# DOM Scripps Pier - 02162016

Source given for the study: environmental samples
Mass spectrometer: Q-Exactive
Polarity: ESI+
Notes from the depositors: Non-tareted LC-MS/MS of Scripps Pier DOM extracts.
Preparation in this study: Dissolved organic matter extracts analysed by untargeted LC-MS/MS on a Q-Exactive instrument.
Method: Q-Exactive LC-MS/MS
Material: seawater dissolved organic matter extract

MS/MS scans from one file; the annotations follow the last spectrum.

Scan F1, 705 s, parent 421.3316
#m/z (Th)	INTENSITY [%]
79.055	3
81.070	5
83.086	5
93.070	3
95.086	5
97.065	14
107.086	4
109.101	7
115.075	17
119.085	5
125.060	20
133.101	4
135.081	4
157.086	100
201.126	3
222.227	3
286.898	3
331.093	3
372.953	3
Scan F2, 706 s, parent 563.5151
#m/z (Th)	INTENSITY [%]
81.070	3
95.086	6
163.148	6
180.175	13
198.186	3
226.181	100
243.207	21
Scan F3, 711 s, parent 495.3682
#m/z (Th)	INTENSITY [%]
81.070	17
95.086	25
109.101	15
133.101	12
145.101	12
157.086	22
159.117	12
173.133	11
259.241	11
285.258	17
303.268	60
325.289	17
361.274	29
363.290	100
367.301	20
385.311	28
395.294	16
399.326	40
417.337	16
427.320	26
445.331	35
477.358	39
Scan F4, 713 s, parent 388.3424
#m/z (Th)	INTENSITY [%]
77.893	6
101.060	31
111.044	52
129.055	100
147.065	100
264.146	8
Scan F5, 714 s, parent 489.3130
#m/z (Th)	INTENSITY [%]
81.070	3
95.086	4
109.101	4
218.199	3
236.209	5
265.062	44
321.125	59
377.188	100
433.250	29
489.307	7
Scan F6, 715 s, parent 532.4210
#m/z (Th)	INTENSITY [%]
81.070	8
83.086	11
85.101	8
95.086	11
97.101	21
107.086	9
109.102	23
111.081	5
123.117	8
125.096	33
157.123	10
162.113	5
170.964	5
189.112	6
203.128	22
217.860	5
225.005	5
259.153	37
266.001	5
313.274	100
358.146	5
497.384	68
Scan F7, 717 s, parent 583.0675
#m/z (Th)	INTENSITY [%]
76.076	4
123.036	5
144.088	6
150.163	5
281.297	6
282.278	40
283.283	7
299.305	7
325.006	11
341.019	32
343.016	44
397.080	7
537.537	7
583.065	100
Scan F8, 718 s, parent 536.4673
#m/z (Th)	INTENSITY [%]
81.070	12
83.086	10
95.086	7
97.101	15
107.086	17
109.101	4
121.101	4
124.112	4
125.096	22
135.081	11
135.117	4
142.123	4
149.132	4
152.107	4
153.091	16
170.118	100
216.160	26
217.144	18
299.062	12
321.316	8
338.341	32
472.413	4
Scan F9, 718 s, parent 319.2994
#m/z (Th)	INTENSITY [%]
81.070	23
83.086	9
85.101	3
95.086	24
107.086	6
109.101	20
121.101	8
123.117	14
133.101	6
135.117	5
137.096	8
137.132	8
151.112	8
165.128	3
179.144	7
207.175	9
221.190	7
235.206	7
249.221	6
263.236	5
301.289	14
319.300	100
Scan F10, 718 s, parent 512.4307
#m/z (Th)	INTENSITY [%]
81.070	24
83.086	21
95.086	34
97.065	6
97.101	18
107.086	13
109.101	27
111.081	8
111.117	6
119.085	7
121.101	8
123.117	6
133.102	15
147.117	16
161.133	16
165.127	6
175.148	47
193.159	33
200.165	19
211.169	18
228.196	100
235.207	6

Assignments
F1 (421.3316): Ion formula C26H45O4+; adduct and structure open.
Annotated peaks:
  157.086 = C8H13O3+
  125.060 = C7H9O2+
  119.085 = C9H11+
  115.075 = C6H11O2+
  109.101 = C8H13+
  97.065 = C6H9O+
  95.086 = C7H11+
  83.086 = C6H11+
  81.070 = C6H9+
F2 (563.5151): Best ion formula, uncertain: C35H67N2O3+.
Annotated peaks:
  243.207 = C13H27N2O2+
  226.181 = C13H24NO2+
  180.175 = C12H22N+
  163.148 = C12H19+
  95.086 = C7H11+
Structure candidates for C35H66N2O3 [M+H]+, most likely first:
  18% CCCCCCCCC=CCCCCCCCCCCCC(=O)NC(=O)CCCCCCCCCCCC(N)=O (in silico)
  82% other
F3 (495.3682): C29H51O6+; most likely C29H50O6 as [M+H]+. No structure assigned.
Annotated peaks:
  477.358 = C29H49O5+
  445.331 = C28H45O4+
  427.320 = C28H43O3+
  417.337 = C27H45O3+
  399.326 = C27H43O2+
  395.294 = C27H39O2+
  385.311 = C26H41O2+
  367.301 = C26H39O+
  363.290 = C23H39O3+
  361.274 = C23H37O3+
  303.268 = C21H35O+
  285.258 = C21H33+
  173.133 = C13H17+
  159.117 = C12H15+
  157.086 = C8H13O3+
  145.101 = C11H13+
  133.101 = C10H13+
  109.101 = C8H13+
  95.086 = C7H11+
  81.070 = C6H9+
F4 (388.3424): Ion formula C22H46NO4+; adduct and structure open.
Annotated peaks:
  147.065 = C6H11O4+
  129.055 = C6H9O3+
  111.044 = C6H7O2+
  101.060 = C5H9O2+
F5 (489.3130): C29H46O4P+; most likely C29H45O4P as [M+H]+. No structure assigned. Class: Organic phosphoric acids and derivatives.
Annotated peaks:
  433.250 = C25H38O4P+
  377.188 = C21H30O4P+
  321.125 = C17H22O4P+
  265.062 = C13H14O4P+
  109.101 = C8H13+
  95.086 = C7H11+
Structure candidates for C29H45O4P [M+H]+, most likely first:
  30% bis(2,4-ditert-butylphenyl) methyl phosphate, COP(=O)(Oc1ccc(C(C)(C)C)cc1C(C)(C)C)Oc1ccc(C(C)(C)C)cc1C(C)(C)C
  8% Cc1cc(C(C)(C)C)c(OP(=O)(O)Oc2ccc(C(C)(C)C)cc2C(C)(C)C)c(C(C)(C)C)c1 (in silico)
  62% other
F6 (532.4210): C29H58NO7+; most likely C29H54O7 as [M+NH4]+. No structure assigned. Class: Glycerolipids.
Annotated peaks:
  497.384 = C29H53O6+
  313.274 = C19H37O3+
  203.128 = C10H19O4+
  189.112 = C9H17O4+
  162.113 = C7H16NO3+
  157.123 = C9H17O2+
  125.096 = C8H13O+
  123.117 = C9H15+
  111.081 = C7H11O+
  109.102 = C8H13+
  107.086 = C8H11+
  97.101 = C7H13+
  95.086 = C7H11+
  85.101 = C6H13+
  83.086 = C6H11+
  81.070 = C6H9+
Structure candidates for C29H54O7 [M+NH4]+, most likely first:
  5% CCCCCCCCCCCCCCCC(=O)OCC(CO)OC(=O)CCCCCCCC(=O)OC (in silico)
  5% CCCCCCCCCCCCCCCC(=O)OC(CO)COC(=O)CCCCCCCC(=O)OC (in silico)
  90% other
F7 (583.0675): Unassigned.
F8 (536.4673): Best ion formula, uncertain: C33H62NO4+.
Annotated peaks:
  338.341 = C22H44NO+
  321.316 = C22H41O+
  217.144 = C11H21O4+
  216.160 = C11H22NO3+
  170.118 = C9H16NO2+
  153.091 = C9H13O2+
  152.107 = C9H14NO+
  135.117 = C10H15+
  135.081 = C9H11O+
  125.096 = C8H13O+
  109.101 = C8H13+
  107.086 = C8H11+
  97.101 = C7H13+
  95.086 = C7H11+
  83.086 = C6H11+
  81.070 = C6H9+
F9 (319.2994): Ion formula C22H39O+; adduct and structure open.
Annotated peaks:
  319.300 = C22H39O+ precursor
  301.289 = C22H37+
  249.221 = C17H29O+
  235.206 = C16H27O+
  221.190 = C15H25O+
  207.175 = C14H23O+
  179.144 = C12H19O+
  165.128 = C11H17O+
  151.112 = C10H15O+
  137.132 = C10H17+
  137.096 = C9H13O+
  135.117 = C10H15+
  133.101 = C10H13+
  123.117 = C9H15+
  121.101 = C9H13+
  109.101 = C8H13+
  107.086 = C8H11+
  95.086 = C7H11+
  85.101 = C6H13+
  83.086 = C6H11+
  81.070 = C6H9+
F10 (512.4307): Best ion formula, uncertain: C30H58NO5+.
Annotated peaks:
  235.207 = C16H27O+
  228.196 = C13H26NO2+
  211.169 = C13H23O2+
  200.165 = C11H22NO2+
  193.159 = C13H21O+
  175.148 = C13H19+
  165.127 = C11H17O+
  161.133 = C12H17+
  147.117 = C11H15+
  133.102 = C10H13+
  123.117 = C9H15+
  121.101 = C9H13+
  119.085 = C9H11+
  111.117 = C8H15+
  111.081 = C7H11O+
  109.101 = C8H13+
  107.086 = C8H11+
  97.101 = C7H13+
  97.065 = C6H9O+
  95.086 = C7H11+
  83.086 = C6H11+
  81.070 = C6H9+
